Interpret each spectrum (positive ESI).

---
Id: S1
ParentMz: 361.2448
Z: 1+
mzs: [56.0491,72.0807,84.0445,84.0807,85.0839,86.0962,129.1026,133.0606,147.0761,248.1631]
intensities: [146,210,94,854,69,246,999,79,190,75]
label: ["C3H6N+","C4H10N+","C4H6NO+","C5H10N+",null,"C5H12N+","C6H13N2O+","C4H9N2O3+","C5H11N2O3+",null]
Annotation: Likely formula C16H32N4O5 ([M+H]+, ion C16H33N4O5+). RT 165 s.
Ranked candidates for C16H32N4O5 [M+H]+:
  Thr-Lys-Leu, CC(C)CC(NC(=O)C(CCCCN)NC(=O)C(N)C(C)O)C(=O)O, p=0.27
  Thr-Lys-Ile, CCC(C)C(NC(=O)C(CCCCN)NC(=O)C(N)C(C)O)C(=O)O, p=0.05
  other, p=0.68

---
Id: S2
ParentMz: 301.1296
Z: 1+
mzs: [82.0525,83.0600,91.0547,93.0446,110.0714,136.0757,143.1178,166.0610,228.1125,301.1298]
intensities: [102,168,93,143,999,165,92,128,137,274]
label: [null,"C4H7N2+","C7H7+","C5H5N2+","C5H8N3+","C8H10NO+",null,"C7H8N3O2+","C13H14N3O+ (loss of C2H3NO2)","precursor"]
Annotation: Likely formula C15H16N4O3 ([M+H]+, ion C15H17N4O3+). Class: Carboxylic acids and derivatives. RT 166 s.
Ranked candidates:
  O=C1NC(Cc2cnc[nH]2)C(=O)NC1Cc1ccc(O)cc1 as [M+H]+ (in silico), p=0.19
  YH dipeptide, NC(Cc1ccc(O)cc1)C(=O)NC(Cc1cnc[nH]1)C(=O)O as [M+H-H2O]+, p=0.05
  other, p=0.76

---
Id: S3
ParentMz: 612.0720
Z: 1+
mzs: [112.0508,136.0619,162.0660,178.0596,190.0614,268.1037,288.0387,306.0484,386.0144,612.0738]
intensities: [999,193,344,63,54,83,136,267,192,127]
label: ["C4H6N3O+","C5H6N5+","C8H8N3O+",null,null,null,"C9H11N3O6P+",null,null,"precursor"]
Annotation: Likely formula C18H23N5O15P2 ([M+H]+, ion C18H24N5O15P2+). Class: Pyrimidine nucleotides. RT 171 s.
Ranked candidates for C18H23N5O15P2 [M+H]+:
  Nc1ccn(C2OC3COP(=O)(O)OC4C(COP(=O)(O)OC3C2O)OC(n2ccc(=O)[nH]c2=O)C4O)c(=O)n1, p=0.11
  Nc1ccn(C2OC(COP(=O)(O)OC3C(CO)OC(n4ccc(=O)[nH]c4=O)C3O)C3OP(=O)(O)OC32)c(=O)n1 (in silico), p=0.06
  other, p=0.83

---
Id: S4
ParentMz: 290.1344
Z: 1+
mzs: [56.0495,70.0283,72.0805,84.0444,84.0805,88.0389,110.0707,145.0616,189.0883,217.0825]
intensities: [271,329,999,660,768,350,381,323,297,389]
label: ["C3H6N+","C3H4NO+","C4H10N+","C4H6NO+","C5H10N+","C3H6NO2+","C5H8N3+","C5H9N2O3+",null,"C8H13N2O5+ (loss of C3H7NO)"]
Annotation: Likely formula C11H19N3O6 ([M+H]+, ion C11H20N3O6+). RT 180 s.

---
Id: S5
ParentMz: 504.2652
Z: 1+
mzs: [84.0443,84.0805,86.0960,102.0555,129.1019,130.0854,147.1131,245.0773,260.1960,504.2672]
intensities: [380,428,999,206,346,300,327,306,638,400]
label: ["C4H6NO+","C5H10N+","C5H12N+","C4H8NO2+","C6H13N2O+",null,"C6H15N2O2+","C9H13N2O6+",null,"precursor"]
Annotation: Likely formula C21H37N5O9 ([M+H]+, ion C21H38N5O9+). RT 181 s.
Ranked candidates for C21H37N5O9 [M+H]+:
  CCC(C)C(NC(=O)C(CC(=O)O)NC(=O)C(N)CCC(=O)O)C(=O)NC(CCCCN)C(=O)O (in silico), p=0.15
  other, p=0.85

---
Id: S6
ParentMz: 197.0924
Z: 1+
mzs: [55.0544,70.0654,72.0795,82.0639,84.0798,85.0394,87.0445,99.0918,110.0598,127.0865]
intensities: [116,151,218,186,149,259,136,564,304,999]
label: ["C4H7+","C4H8N+",null,null,null,"C3H5N2O+","C4H7O2+","C5H11N2+ (loss of C4H2O3)","C6H8NO+ (loss of C3H5NO2)","C6H11N2O+ (loss of C3H2O2)"]
Annotation: Ion formula C9H13N2O3+; adduct and structure open. RT 183 s.

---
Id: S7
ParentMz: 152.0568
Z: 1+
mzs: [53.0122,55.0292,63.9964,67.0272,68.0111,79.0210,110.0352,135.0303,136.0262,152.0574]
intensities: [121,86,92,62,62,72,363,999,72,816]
label: [null,"C2H3N2+ (loss of C3H3N3O)",null,null,null,null,"C4H4N3O+ (loss of CH2N2)","C5H3N4O+ (loss of NH3)",null,"precursor"]
Annotation: Ion formula C5H6N5O+; adduct and structure open. Class: Imidazopyrimidines. RT 190 s.

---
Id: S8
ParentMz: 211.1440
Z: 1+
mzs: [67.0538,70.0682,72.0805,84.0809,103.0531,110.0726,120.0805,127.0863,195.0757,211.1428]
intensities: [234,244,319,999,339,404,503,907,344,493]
label: ["C5H7+",null,"C4H10N+","C5H10N+",null,null,"C8H10N+ (loss of C3H9NO2)","C6H11N2O+ (loss of C5H8O)",null,"precursor"]
Annotation: Ion formula C11H19N2O2+; adduct and structure open. RT 191 s.

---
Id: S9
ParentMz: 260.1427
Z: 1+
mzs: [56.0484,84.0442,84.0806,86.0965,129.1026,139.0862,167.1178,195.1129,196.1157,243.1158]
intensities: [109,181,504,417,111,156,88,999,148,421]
label: [null,"C4H6NO+","C5H10N+","C5H12N+","C6H13N2O+","C7H11N2O+","C9H15N2O+ (loss of C2H7NOS)","C10H15N2O2+ (loss of CH7NS)",null,"C11H19N2O2S+ (loss of NH3)"]
Annotation: Likely formula C11H21N3O2S ([M+H]+, ion C11H22N3O2S+). RT 191 s.
Ranked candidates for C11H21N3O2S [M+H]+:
  CSCCC1NC(=O)C(CCCCN)NC1=O (in silico), p=0.10
  other, p=0.90

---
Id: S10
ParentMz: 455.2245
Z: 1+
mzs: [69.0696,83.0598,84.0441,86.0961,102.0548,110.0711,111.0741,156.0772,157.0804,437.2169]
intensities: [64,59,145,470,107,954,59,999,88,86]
label: ["C5H9+","C4H7N2+","C4H6NO+","C5H12N+","C4H8NO2+","C5H8N3+",null,"C6H10N3O2+",null,null]
Annotation: Likely formula C19H30N6O7 ([M+H]+, ion C19H31N6O7+). Class: Polypeptides. RT 197 s.
Ranked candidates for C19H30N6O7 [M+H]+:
  CCC(C)C(NC(=O)CNC(=O)C(N)CCC(=O)O)C(=O)NC(Cc1cnc[nH]1)C(=O)O (in silico), p=0.12
  CC(C)CC(NC(=O)CNC(=O)C(N)CCC(=O)O)C(=O)NC(Cc1cnc[nH]1)C(=O)O (in silico), p=0.04
  other, p=0.84

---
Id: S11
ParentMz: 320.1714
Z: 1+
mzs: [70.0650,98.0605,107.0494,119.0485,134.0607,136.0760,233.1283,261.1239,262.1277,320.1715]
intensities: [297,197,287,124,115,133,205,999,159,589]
label: ["C4H8N+","C5H8NO+","C7H7O+","C8H7O+","C8H8NO+","C8H10NO+","C13H17N2O2+ (loss of C2H5N3O)","C14H17N2O3+ (loss of CH5N3)",null,"precursor"]
Annotation: Likely formula C15H21N5O3 ([M+H]+, ion C15H22N5O3+). RT 206 s.
Ranked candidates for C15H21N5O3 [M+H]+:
  N=C(N)NCCCC1NC(=O)C(Cc2ccc(O)cc2)NC1=O, p=0.50
  other, p=0.50

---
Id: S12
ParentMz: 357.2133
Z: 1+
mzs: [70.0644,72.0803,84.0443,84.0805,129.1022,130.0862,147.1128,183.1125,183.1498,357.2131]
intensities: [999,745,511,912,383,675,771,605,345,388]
label: ["C4H8N+","C4H10N+","C4H6NO+","C5H10N+","C6H13N2O+","C6H12NO2+","C6H15N2O2+","C9H15N2O2+","C10H19N2O+","precursor"]
Annotation: Likely formula C16H28N4O5 ([M+H]+, ion C16H29N4O5+). RT 208 s.
Ranked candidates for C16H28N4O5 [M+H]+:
  PyroGlu-Val-Lys, CC(C)C(NC(=O)C1CCC(=O)N1)C(=O)NC(CCCCN)C(=O)O, p=0.22
  other, p=0.78

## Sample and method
Sample origin: Pseudomonas aeruginosa
Mass spectrometer: timsTOF Pro
Preparation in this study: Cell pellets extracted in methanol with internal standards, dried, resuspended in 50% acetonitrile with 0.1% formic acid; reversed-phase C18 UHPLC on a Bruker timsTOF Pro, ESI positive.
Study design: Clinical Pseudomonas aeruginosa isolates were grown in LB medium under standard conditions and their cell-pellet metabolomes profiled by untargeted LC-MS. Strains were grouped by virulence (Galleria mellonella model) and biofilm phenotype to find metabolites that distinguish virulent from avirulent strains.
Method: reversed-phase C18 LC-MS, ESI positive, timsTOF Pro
Medium: LB medium
Strain: isolate CH2682
Extract: methanol
Time: grown to OD600 about 2
Material: bacterial cell pellet
Title: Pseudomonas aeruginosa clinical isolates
